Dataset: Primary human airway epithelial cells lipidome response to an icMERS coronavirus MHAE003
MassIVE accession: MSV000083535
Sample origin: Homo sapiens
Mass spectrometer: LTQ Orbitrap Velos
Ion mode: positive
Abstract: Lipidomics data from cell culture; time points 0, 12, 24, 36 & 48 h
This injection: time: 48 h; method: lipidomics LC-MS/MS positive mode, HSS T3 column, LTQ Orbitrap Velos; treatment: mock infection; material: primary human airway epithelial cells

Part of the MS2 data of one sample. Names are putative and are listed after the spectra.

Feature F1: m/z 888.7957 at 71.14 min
strong (>30%): 589.517 [C38H69O4+] 603.533 [C39H71O4+]
medium (5-30%): 95.085 [C7H11+] 97.101 [C7H13+] 109.101 [C8H13+] 121.101 [C9H13+] 123.117 [C9H15+] 135.116 [C10H15+] 149.132 [C11H17+] 251.236 [C17H31O+] 265.251 [C18H33O+] 575.500 [C37H67O4+] 591.533 [C38H71O4+] 601.518 [C39H69O4+] 617.548 [C40H73O4+]
weak (<5%): 111.117 [C8H15+] 247.241 [C18H31+] 339.288 [C21H39O3+]
Feature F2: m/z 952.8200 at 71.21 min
strong (>30%): 93.070 [C7H9+] 95.085 [C7H11+] 107.085 [C8H11+] 109.101 [C8H13+] 121.101 [C9H13+] 135.117 [C10H15+]
medium (5-30%): 91.054 [C7H7+] 97.101 [C7H13+] 105.070 [C8H9+] 111.117 [C8H15+] 119.085 [C9H11+] 123.117 [C9H15+] 131.085 [C10H11+] 133.101 [C10H13+] 137.132 [C10H17+] 145.101 [C11H13+] 147.117 [C11H15+] 149.132 [C11H17+] 161.132 [C12H17+] 163.148 [C12H19+] 173.132 [C13H17+] 175.148 [C13H19+] 184.073 [C9H12O4+•] 265.252 [C18H33O+] 339.289 [C21H39O3+] 627.534 [C41H71O4+] 653.549 [C43H73O4+] 655.565 [C43H75O4+]
Feature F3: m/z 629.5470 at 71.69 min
strong (>30%): 95.085 [C7H11+] 97.101 [C7H13+] 109.101 [C8H13+] 121.101 [C9H13+] 135.117 [C10H15+]
medium (5-30%): 91.054 [C7H7+] 93.070 [C7H9+] 97.065 [C6H9O+] 105.070 [C8H9+] 107.085 [C8H11+] 111.080 [C7H11O+] 111.117 [C8H15+] 119.085 [C9H11+] 123.117 [C9H15+] 133.101 [C10H13+] 137.132 [C10H17+] 147.116 [C11H15+] 149.132 [C11H17+] 151.148 [C11H19+] 161.132 [C12H17+] 163.148 [C12H19+] 165.163 [C12H21+] 175.148 [C13H19+] 177.163 [C13H21+] 265.252 [C18H33O+] 291.268 [C20H35O+] 629.549 [C41H73O4+ (precursor)]
weak (<5%): 139.112 [C9H15O+]
Feature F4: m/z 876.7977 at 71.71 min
strong (>30%): 577.518 [C37H69O4+] 603.533 [C39H71O4+]
medium (5-30%): 95.085 [C7H11+] 97.101 [C7H13+] 109.101 [C8H13+] 121.101 [C9H13+] 123.116 [C9H15+] 135.116 [C10H15+] 137.132 [C10H17+] 239.236 [C16H31O+] 247.241 [C18H31+] 265.252 [C18H33O+] 339.288 [C21H39O3+] 551.502 [C35H67O4+] 575.501 [C37H67O4+] 579.533 [C37H71O4+] 605.548 [C39H73O4+]
weak (<5%): 111.117 [C8H15+] 149.132 [C11H17+] 313.273 [C19H37O3+]
Feature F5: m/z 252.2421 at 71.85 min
strong (>30%): 140.143 [C9H18N+] 153.138 [C9H17N2+ (C6H13N lost)]
medium (5-30%): 138.127 [C9H16N+] 180.174 [C12H22N+ (C3H8N2 lost)] 195.185 [C12H23N2+ (C3H7N lost)] 252.243 [C15H30N3+ (precursor)]
weak (<5%): 98.096 [C6H12N+]
Feature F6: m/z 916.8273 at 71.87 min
strong (>30%): 603.534 [C39H71O4+] 617.549 [C40H73O4+]
medium (5-30%): 95.085 [C7H11+] 97.101 [C7H13+] 109.101 [C8H13+] 111.117 [C8H15+] 121.101 [C9H13+] 123.117 [C9H15+] 135.117 [C10H15+] 149.132 [C11H17+] 247.242 [C18H31+] 265.252 [C18H33O+] 279.268 [C19H35O+] 589.518 [C38H69O4+] 591.534 [C38H71O4+] 629.549 [C41H73O4+] 631.565 [C41H75O4+]
weak (<5%): 339.289 [C21H39O3+] 645.583 [C42H77O4+]
Feature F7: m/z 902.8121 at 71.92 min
strong (>30%): 603.533 [C39H71O4+] 629.549 [C41H73O4+]
medium (5-30%): 93.070 [C7H9+] 95.085 [C7H11+] 97.101 [C7H13+] 107.085 [C8H11+] 109.101 [C8H13+] 111.117 [C8H15+] 121.101 [C9H13+] 123.117 [C9H15+] 135.117 [C10H15+] 149.132 [C11H17+] 239.236 [C16H31O+] 247.241 [C18H31+] 265.252 [C18H33O+] 271.241 [C20H31+] 289.251 [C20H33O+] 313.273 [C19H37O3+] 339.289 [C21H39O3+] 341.303 [C21H41O3+] 551.503 [C35H67O4+] 577.518 [C37H69O4+] 579.533 [C37H71O4+] 601.517 [C39H69O4+] 605.548 [C39H73O4+] 631.564 [C41H75O4+]
weak (<5%): 137.132 [C10H17+]
Feature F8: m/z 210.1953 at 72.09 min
strong (>30%): 138.127 [C9H16N+ (C3H8N2 lost)] 153.138 [C9H17N2+ (C3H7N lost)]
medium (5-30%): 96.080 [C6H10N+] 98.096 [C6H12N+] 113.107 [C6H13N2+ (C6H11N lost)] 150.127 [C10H16N+ (C2H8N2 lost)] 193.170 [C12H21N2+ (NH3 lost)]
weak (<5%): 164.106
Feature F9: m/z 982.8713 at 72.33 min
strong (>30%): 95.085 [C7H11+] 109.101 [C8H13+] 121.101 [C9H13+] 603.533 [C39H71O4+] 657.580 [C43H77O4+] 683.596 [C45H79O4+]
medium (5-30%): 93.070 [C7H9+] 97.101 [C7H13+] 105.070 [C8H9+] 107.085 [C8H11+] 111.117 [C8H15+] 123.116 [C9H15+] 133.101 [C10H13+] 135.117 [C10H15+] 137.132 [C10H17+] 147.116 [C11H15+] 149.132 [C11H17+] 151.148 [C11H19+] 163.148 [C12H19+] 247.241 [C18H31+] 265.252 [C18H33O+] 339.289 [C21H39O3+] 345.314 [C24H41O+] 601.517 [C39H69O4+] 629.549 [C41H73O4+] 631.563 [C41H75O4+] 655.564 [C43H75O4+] 685.610 [C45H81O4+]
Feature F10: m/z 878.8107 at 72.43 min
strong (>30%): 577.518 [C37H69O4+] 579.532 [C37H71O4+] 605.548 [C39H73O4+]
medium (5-30%): 95.085 [C7H11+] 97.101 [C7H13+] 109.101 [C8H13+] 111.117 [C8H15+] 121.101 [C9H13+] 123.117 [C9H15+] 135.117 [C10H15+] 137.132 [C10H17+] 239.236 [C16H31O+] 247.241 [C18H31+] 265.252 [C18H33O+] 267.268 [C18H35O+] 341.305 [C21H41O3+] 551.502 [C35H67O4+] 578.521 607.564 [C39H75O4+]
weak (<5%): 151.148 [C11H19+] 549.487 [C35H65O4+] 604.537
Feature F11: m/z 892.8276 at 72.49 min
strong (>30%): 95.085 [C7H11+] 591.533 [C38H71O4+] 593.548 [C38H73O4+] 605.548 [C39H73O4+] 619.564 [C40H75O4+]
medium (5-30%): 97.101 [C7H13+] 109.101 [C8H13+] 111.117 [C8H15+] 121.101 [C9H13+] 123.116 [C9H15+] 135.117 [C10H15+] 137.132 [C10H17+] 239.235 [C16H31O+] 265.251 [C18H33O+] 267.266 279.265 523.471 [C33H63O4+] 551.500 [C35H67O4+] 565.517 [C36H69O4+] 577.516 [C37H69O4+] 579.533 [C37H71O4+] 607.564 [C39H75O4+] 633.575 647.598 [C42H79O4+]
weak (<5%): 149.131 [C11H17+] 151.148 [C11H19+] 165.163 [C12H21+]
Feature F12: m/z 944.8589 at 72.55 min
strong (>30%): 95.085 [C7H11+] 617.548 [C40H73O4+] 645.580 [C42H77O4+]
medium (5-30%): 97.101 [C7H13+] 107.086 [C8H11+] 109.101 [C8H13+] 111.117 [C8H15+] 121.101 [C9H13+] 123.117 [C9H15+] 135.116 [C10H15+] 137.132 [C10H17+] 149.132 [C11H17+] 247.241 [C18H31+] 265.251 [C18H33O+] 293.284 [C20H37O+] 339.288 [C21H39O3+] 575.501 [C37H67O4+] 589.516 [C38H69O4+] 591.533 [C38H71O4+] 603.534 [C39H71O4+] 605.548 [C39H73O4+] 619.563 [C40H75O4+] 631.565 [C41H75O4+] 643.564 [C42H75O4+] 659.596 [C43H79O4+] 671.594 [C44H79O4+] 673.612 [C44H81O4+]
weak (<5%): 657.577 [C43H77O4+]
Feature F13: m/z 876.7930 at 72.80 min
strong (>30%): 577.518 [C37H69O4+] 603.533 [C39H71O4+]
medium (5-30%): 95.085 [C7H11+] 97.101 [C7H13+] 109.101 [C8H13+] 121.101 [C9H13+] 123.117 [C9H15+] 135.116 [C10H15+] 239.236 [C16H31O+] 265.252 [C18H33O+] 575.503 [C37H67O4+] 605.547 [C39H73O4+]
weak (<5%): 247.241 [C18H31+] 339.288 [C21H39O3+]
Feature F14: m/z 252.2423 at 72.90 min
strong (>30%): 140.143 [C9H18N+] 153.138 [C9H17N2+ (C6H13N lost)]
medium (5-30%): 138.127 [C9H16N+] 180.174 [C12H22N+ (C3H8N2 lost)] 195.185 [C12H23N2+ (C3H7N lost)] 252.243 [C15H30N3+ (precursor)]
weak (<5%): 98.096 [C6H12N+]
Feature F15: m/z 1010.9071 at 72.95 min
strong (>30%): 93.070 [C7H9+] 95.085 [C7H11+] 97.101 [C7H13+] 109.101 [C8H13+] 121.101 [C9H13+] 123.116 [C9H15+] 135.117 [C10H15+]
medium (5-30%): 91.054 [C7H7+] 105.070 [C8H9+] 107.085 [C8H11+] 111.116 [C8H15+] 117.070 [C9H9+] 133.101 [C10H13+] 137.132 [C10H17+] 147.116 [C11H15+] 149.132 [C11H17+] 161.130 163.147 [C12H19+] 177.162 [C13H21+] 247.241 [C18H31+] 252.010 265.251 [C18H33O+] 339.290 [C21H39O3+] 373.345 [C26H45O+] 685.615 [C45H81O4+] 711.620 886.035 993.044
Feature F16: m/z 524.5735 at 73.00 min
strong (>30%): 524.576 [C35H74NO+ (precursor)]
medium (5-30%): 338.377 [C23H48N+] 356.388 [C23H50NO+] 370.404 [C24H52NO+]
weak (<5%): 118.123 [C6H16NO+] 160.169 [C9H22NO+] 268.299 [C18H38N+] 282.315 [C19H40N+] 296.331 [C20H42N+] 328.357 [C21H46NO+] 352.393 [C24H50N+] 366.409 [C25H52N+] 426.466 [C28H60NO+ (C7H14 lost)] 436.487 [C30H62N+ (C5H12O lost)] 506.565 [C35H72N+ (H2O lost)]
Feature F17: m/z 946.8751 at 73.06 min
strong (>30%): 95.085 [C7H11+] 577.518 [C37H69O4+] 647.596 [C42H79O4+] 673.611 [C44H81O4+]
medium (5-30%): 97.101 [C7H13+] 109.101 [C8H13+] 111.116 [C8H15+] 121.101 [C9H13+] 123.117 [C9H15+] 135.117 [C10H15+] 137.132 [C10H17+] 149.132 [C11H17+] 239.237 [C16H31O+] 247.241 [C18H31+] 265.252 [C18H33O+] 335.331 [C23H43O+] 549.486 [C35H65O4+] 563.502 [C36H67O4+] 591.533 [C38H71O4+] 603.532 [C39H71O4+] 605.549 [C39H73O4+] 619.563 [C40H75O4+] 633.575 645.578 [C42H77O4+] 659.595 [C43H79O4+] 675.627 [C44H83O4+] 687.627 [C45H83O4+] 701.646 [C46H85O4+]
Feature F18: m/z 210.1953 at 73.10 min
strong (>30%): 138.127 [C9H16N+ (C3H8N2 lost)] 153.138 [C9H17N2+ (C3H7N lost)]
medium (5-30%): 98.096 [C6H12N+] 113.107 [C6H13N2+ (C6H11N lost)] 150.127 [C10H16N+ (C2H8N2 lost)] 193.169 [C12H21N2+ (NH3 lost)] 210.195 [C12H24N3+ (precursor)]
weak (<5%): 150.091
Feature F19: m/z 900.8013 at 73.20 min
strong (>30%): 184.073 [C9H12O4+•] 601.517 [C39H69O4+] 664.729 [C45H94NO+]
medium (5-30%): 95.085 [C7H11+] 97.101 [C7H13+] 109.101 [C8H13+] 111.116 [C8H15+] 123.116 [C9H15+] 135.116 [C10H15+] 137.132 [C10H17+] 149.133 [C11H17+] 265.253 [C18H33O+] 339.286 577.519 [C37H69O4+] 603.531 [C39H71O4+] 882.928
weak (<5%): 107.086 [C8H11+] 110.105 151.146 191.179 [C14H23+] 208.264
Feature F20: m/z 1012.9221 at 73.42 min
strong (>30%): 95.085 [C7H11+] 109.101 [C8H13+] 601.517 [C39H69O4+] 629.548 [C41H73O4+] 687.626 [C45H83O4+] 713.642 [C47H85O4+] 715.656 [C47H87O4+]
medium (5-30%): 93.070 [C7H9+] 97.101 [C7H13+] 107.085 [C8H11+] 111.116 [C8H15+] 121.101 [C9H13+] 123.116 [C9H15+] 135.116 [C10H15+] 137.132 [C10H17+] 149.132 [C11H17+] 247.241 [C18H31+] 265.251 [C18H33O+] 291.266 [C20H35O+] 339.287 [C21H39O3+] 349.345 [C24H45O+] 377.376 [C26H49O+] 603.531 [C39H71O4+] 657.575 685.609 [C45H81O4+] 819.900 820.899 995.029
Feature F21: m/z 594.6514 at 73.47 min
strong (>30%): 272.294 [C17H38NO+] 300.325 [C19H42NO+] 338.377 [C23H48N+] 340.393 [C23H50N+] 356.388 [C23H50NO+] 594.652 [C40H84NO+ (precursor)]
medium (5-30%): 282.315 [C19H40N+] 310.346 [C21H44N+] 352.393 [C24H50N+]
weak (<5%): 394.440 [C27H56N+]
Feature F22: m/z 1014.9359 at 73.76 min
strong (>30%): 603.533 [C39H71O4+] 687.626 [C45H83O4+] 715.657 [C47H87O4+]
medium (5-30%): 95.085 [C7H11+] 97.101 [C7H13+] 109.101 [C8H13+] 111.117 [C8H15+] 121.101 [C9H13+] 123.116 [C9H15+] 135.116 [C10H15+] 149.132 [C11H17+] 247.241 [C18H31+] 265.251 [C18H33O+] 293.283 [C20H37O+] 377.374 631.563 [C41H75O4+] 659.596 [C43H79O4+]
weak (<5%): 321.316 [C22H41O+]

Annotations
F1 (888.7957): [M+NH4]+ of TG 53:3, C56H102O6 (rule-based lipid annotation).
F2 (952.8200): Likely formula C61H106O6 ([M+NH4]+, ion C61H110NO6+). Class: Glycerolipids.
F3 (629.5470): Ion formula probably C41H73O4+.
F4 (876.7977): Level 3: TG 52:2 | C55H102O6 | [M+NH4]+.
F5 (252.2421): Likely formula C15H29N3 ([M+H]+, ion C15H30N3+).
F6 (916.8273): triacylglycerol; TG 55:3; C58H106O6; [M+NH4]+.
F7 (902.8121): Level 3: TG 54:3 | C57H104O6 | [M+NH4]+. Sum composition; the individual chains are not resolved.
F8 (210.1953): Likely formula C12H23N3 ([M+H]+, ion C12H24N3+).
F9 (982.8713): Lipid: TG 60:5 (C63H112O6, [M+NH4]+). Sum composition; the individual chains are not resolved.
F10 (878.8107): Lipid: TG 52:1 (C55H104O6, [M+NH4]+). Sum composition; the individual chains are not resolved.
F11 (892.8276): triacylglycerol; TG 53:1; C56H106O6; [M+NH4]+.
F12 (944.8589): triacylglycerol; TG 57:3; C60H110O6; [M+NH4]+.
F13 (876.7930): [M+NH4]+ of TG 52:2, C55H102O6 (rule-based lipid annotation).
F14 (252.2423): Likely formula C15H29N3 ([M+H]+, ion C15H30N3+).
F15 (1010.9071): Likely formula C65H116O6 ([M+NH4]+, ion C65H120NO6+). Class: Glycerolipids.
F16 (524.5735): The ion is C35H74NO+. Class: Organonitrogen compounds.
F17 (946.8751): Level 3: TG 57:2 | C60H112O6 | [M+NH4]+. Only the total of carbons and double bonds is known.
F18 (210.1953): Likely formula C12H23N3 ([M+H]+, ion C12H24N3+).
F19 (900.8013): Formula only (level 4): ion C57H106NO6+; adduct uncertain.
F20 (1012.9221): Level 3: TG 62:4 | C65H118O6 | [M+NH4]+.
F21 (594.6514): The ion is C40H84NO+. Class: Organonitrogen compounds.
F22 (1014.9359): Lipid: TG 62:3 (C65H120O6, [M+NH4]+).
